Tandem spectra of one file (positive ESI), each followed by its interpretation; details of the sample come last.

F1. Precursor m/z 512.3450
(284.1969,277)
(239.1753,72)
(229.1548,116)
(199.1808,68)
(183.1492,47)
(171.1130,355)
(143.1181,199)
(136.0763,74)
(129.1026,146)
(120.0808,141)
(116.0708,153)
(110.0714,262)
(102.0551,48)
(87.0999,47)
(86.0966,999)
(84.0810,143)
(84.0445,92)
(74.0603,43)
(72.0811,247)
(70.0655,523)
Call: Likely formula C25H45N5O6 ([M+H]+, ion C25H46N5O6+). Observed at 194 s.
Peak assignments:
70.0655 C4H8N+
72.0811 C4H10N+
74.0603 C3H8NO+
84.0445 C4H6NO+
84.0810 C5H10N+
86.0966 C5H12N+
102.0551 C4H8NO2+
110.0714 C5H8N3+
116.0708 C5H10NO2+
120.0808 C8H10N+
136.0763 C8H10NO+
143.1181 C7H15N2O+
171.1130 C8H15N2O2+
183.1492 C10H19N2O+
199.1808 C11H23N2O+
229.1548 C11H21N2O3+
239.1753 C13H23N2O2+
284.1969 C14H26N3O3+

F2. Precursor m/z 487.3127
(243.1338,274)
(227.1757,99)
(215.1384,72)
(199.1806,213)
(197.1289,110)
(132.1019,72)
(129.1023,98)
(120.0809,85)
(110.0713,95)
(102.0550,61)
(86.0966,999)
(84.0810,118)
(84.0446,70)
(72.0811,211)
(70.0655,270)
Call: The ion is C23H43N4O7+. Observed at 200 s.
Peak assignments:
70.0655 C4H8N+
72.0811 C4H10N+
84.0446 C4H6NO+
84.0810 C5H10N+
86.0966 C5H12N+
102.0550 C4H8NO2+
110.0713 C5H8N3+
120.0809 C8H10N+
132.1019 C6H14NO2+
197.1289 C10H17N2O2+
199.1806 C11H23N2O+
215.1384 C10H19N2O3+
227.1757 C12H23N2O2+
243.1338 C11H19N2O4+

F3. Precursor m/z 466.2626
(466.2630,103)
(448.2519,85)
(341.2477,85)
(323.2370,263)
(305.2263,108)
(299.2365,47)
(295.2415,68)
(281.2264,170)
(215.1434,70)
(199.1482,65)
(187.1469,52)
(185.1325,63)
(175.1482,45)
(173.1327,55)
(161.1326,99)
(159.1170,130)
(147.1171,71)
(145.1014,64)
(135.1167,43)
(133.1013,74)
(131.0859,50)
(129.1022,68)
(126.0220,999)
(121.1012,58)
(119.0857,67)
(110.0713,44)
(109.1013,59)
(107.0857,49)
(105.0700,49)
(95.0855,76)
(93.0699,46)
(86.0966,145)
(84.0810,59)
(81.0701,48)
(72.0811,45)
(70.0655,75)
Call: Level 3: related to the [M+H-2H2O]+ ion of taurohyocholic acid, CC(CCC(=O)NCCS(=O)(=O)O)C1CCC2C3C(O)C(O)C4CC(O)CCC4(C)C3CCC12C, with -CH2 (-14.0157 Da). Ion formula C25H40NO5S+. The scaffold is a hypothesis. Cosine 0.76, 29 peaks. Observed at 201 s.
Peak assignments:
81.0701 C6H9+
93.0699 C7H9+
95.0855 C7H11+
105.0700 C8H9+
107.0857 C8H11+
109.1013 C8H13+
119.0857 C9H11+
121.1012 C9H13+
126.0220 C2H8NO3S+
131.0859 C10H11+
133.1013 C10H13+
135.1167 C10H15+
145.1014 C11H13+
147.1171 C11H15+
159.1170 C12H15+
161.1326 C12H17+
173.1327 C13H17+
175.1482 C13H19+
185.1325 C14H17+
199.1482 C15H19+
295.2415 C22H31+ (loss of C3H9NO5S)
305.2263 C23H29+ (loss of C2H11NO5S)
323.2370 C23H31O+ (loss of C2H9NO4S)
341.2477 C23H33O2+ (loss of C2H7NO3S)
448.2519 C25H38NO4S+ (loss of H2O)
466.2630 C25H40NO5S+ (precursor)

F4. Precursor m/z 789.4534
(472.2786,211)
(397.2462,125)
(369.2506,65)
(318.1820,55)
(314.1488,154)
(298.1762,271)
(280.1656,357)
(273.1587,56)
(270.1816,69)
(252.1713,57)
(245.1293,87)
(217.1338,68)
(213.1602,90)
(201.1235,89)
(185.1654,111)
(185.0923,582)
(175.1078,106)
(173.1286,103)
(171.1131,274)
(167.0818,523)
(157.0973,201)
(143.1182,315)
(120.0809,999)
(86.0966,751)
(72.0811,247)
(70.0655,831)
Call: Likely formula C38H60N8O10 ([M+H]+, ion C38H61N8O10+). Observed at 207 s.
Peak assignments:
70.0655 C4H8N+
72.0811 C4H10N+
86.0966 C5H12N+
120.0809 C8H10N+
143.1182 C7H15N2O+
157.0973 C7H13N2O2+
167.0818 C8H11N2O2+
171.1131 C8H15N2O2+
173.1286 C8H17N2O2+
175.1078 C7H15N2O3+
185.0923 C8H13N2O3+
185.1654 C10H21N2O+
201.1235 C9H17N2O3+
213.1602 C11H21N2O2+
217.1338 C13H17N2O+
245.1293 C14H17N2O2+
252.1713 C13H22N3O2+
270.1816 C13H24N3O3+
280.1656 C14H22N3O3+
298.1762 C14H24N3O4+
314.1488 C15H18N6O2+•
318.1820 C17H24N3O3+

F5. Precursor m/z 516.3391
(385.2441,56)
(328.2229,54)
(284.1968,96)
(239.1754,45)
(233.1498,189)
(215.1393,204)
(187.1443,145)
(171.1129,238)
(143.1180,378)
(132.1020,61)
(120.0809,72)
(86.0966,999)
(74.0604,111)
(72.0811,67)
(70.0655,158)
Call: Likely formula C24H45N5O7 ([M+H]+, ion C24H46N5O7+). Observed at 208 s.
Peak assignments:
70.0655 C4H8N+
72.0811 C4H10N+
74.0604 C3H8NO+
86.0966 C5H12N+
120.0809 C8H10N+
132.1020 C6H14NO2+
143.1180 C7H15N2O+
171.1129 C8H15N2O2+
187.1443 C9H19N2O2+
215.1393 C10H19N2O3+
233.1498 C10H21N2O4+
239.1754 C13H23N2O2+
284.1968 C14H26N3O3+
328.2229 C16H30N3O4+ (loss of C8H16N2O3)
385.2441 C18H33N4O5+ (loss of C6H13NO2)

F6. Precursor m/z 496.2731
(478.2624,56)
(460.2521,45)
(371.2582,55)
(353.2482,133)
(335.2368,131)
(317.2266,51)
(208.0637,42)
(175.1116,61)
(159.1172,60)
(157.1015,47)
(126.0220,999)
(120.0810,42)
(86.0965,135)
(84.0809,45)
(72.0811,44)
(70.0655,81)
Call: Likely formula C26H41NO6S ([M+H]+, ion C26H42NO6S+). Observed at 211 s.
Peak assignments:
70.0655 C4H8N+
72.0811 C4H10N+
84.0809 C5H10N+
86.0965 C5H12N+
120.0810 C8H10N+
126.0220 C2H8NO3S+
157.1015 C12H13+
159.1172 C12H15+
175.1116 C12H15O+
208.0637 C7H14NO4S+
317.2266 C24H29+ (loss of C2H13NO6S)
335.2368 C24H31O+ (loss of C2H11NO5S)
353.2482 C24H33O2+ (loss of C2H9NO4S)
371.2582 C24H35O3+ (loss of C2H7NO3S)
460.2521 C26H38NO4S+ (loss of 2 H2O)
478.2624 C26H40NO5S+ (loss of H2O)

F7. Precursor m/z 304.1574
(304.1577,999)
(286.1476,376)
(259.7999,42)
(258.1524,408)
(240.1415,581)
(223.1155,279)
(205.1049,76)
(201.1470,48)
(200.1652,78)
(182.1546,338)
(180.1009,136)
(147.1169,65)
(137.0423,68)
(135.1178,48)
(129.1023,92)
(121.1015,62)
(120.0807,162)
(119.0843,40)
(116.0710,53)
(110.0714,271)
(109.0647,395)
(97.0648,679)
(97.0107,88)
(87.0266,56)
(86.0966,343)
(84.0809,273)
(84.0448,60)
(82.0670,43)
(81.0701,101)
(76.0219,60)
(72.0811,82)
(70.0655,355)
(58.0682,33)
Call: Likely formula C14H25NO4S ([M+H]+, ion C14H26NO4S+). Likely class: Carboxylic acids and derivatives. Observed at 213 s.
Peak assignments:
70.0655 C4H8N+
72.0811 C4H10N+
76.0219 C2H6NS+
81.0701 C6H9+
84.0448 C4H6NO+
84.0809 C5H10N+
86.0966 C5H12N+
87.0266 C4H7S+
97.0107 C5H5S+
97.0648 C6H9O+
109.0647 C7H9O+ (loss of C7H17NO3S)
116.0710 C5H10NO2+ (loss of C9H16O2S)
120.0807 C8H10N+ (loss of C6H16O4S)
121.1015 C9H13+ (loss of C5H13NO4S)
135.1178 C10H15+ (loss of C4H11NO4S)
137.0423 C8H9S+ (loss of C6H17NO4)
147.1169 C11H15+ (loss of C3H11NO4S)
182.1546 C11H20NO+ (loss of C3H6O3S)
200.1652 C11H22NO2+ (loss of C3H4O2S)
205.1049 C13H17S+ (loss of CH9NO4)
223.1155 C13H19OS+ (loss of CH7NO3)
240.1415 C13H22NOS+ (loss of CH2O2 + H2O)
258.1524 C13H24NO2S+ (loss of CH2O2)
286.1476 C14H24NO3S+ (loss of H2O)
304.1577 C14H26NO4S+ (precursor)
Chance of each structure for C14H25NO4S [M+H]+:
O=C(O)CCCCCCCCCC1NC(C(=O)O)CS1 (in silico) 0.16
other 0.84

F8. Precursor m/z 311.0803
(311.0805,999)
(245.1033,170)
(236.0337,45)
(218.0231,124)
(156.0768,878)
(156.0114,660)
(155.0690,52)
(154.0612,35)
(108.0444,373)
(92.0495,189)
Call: Neutral formula C12H14N4O4S ([M+H]+); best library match Sulfadimethoxine, SMILES COc1cc(NS(=O)(=O)c2ccc(N)cc2)nc(OC)n1. Ambiguous: Sulfadoxine (COc1ncnc(NS(=O)(=O)c2ccc(N)cc2)c1OC) fits too. Observed at 218 s.
Peak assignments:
92.0495 C6H6N+
108.0444 C6H6NO+
154.0612 C6H8N3O2+ (loss of C6H7NO2S)
156.0114 C6H6NO2S+ (loss of C6H9N3O2)
156.0768 C6H10N3O2+ (loss of C6H5NO2S)
218.0231 C6H8N3O4S+ (loss of C6H7N)
245.1033 C12H13N4O2+ (loss of H2O2S)
311.0805 C12H15N4O4S+ (precursor)

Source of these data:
Species: Mus musculus
Instrument: Q Exactive
Run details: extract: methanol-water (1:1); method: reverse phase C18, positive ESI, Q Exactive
Study: ABX 3D Mouse Plates 1-16
MassIVE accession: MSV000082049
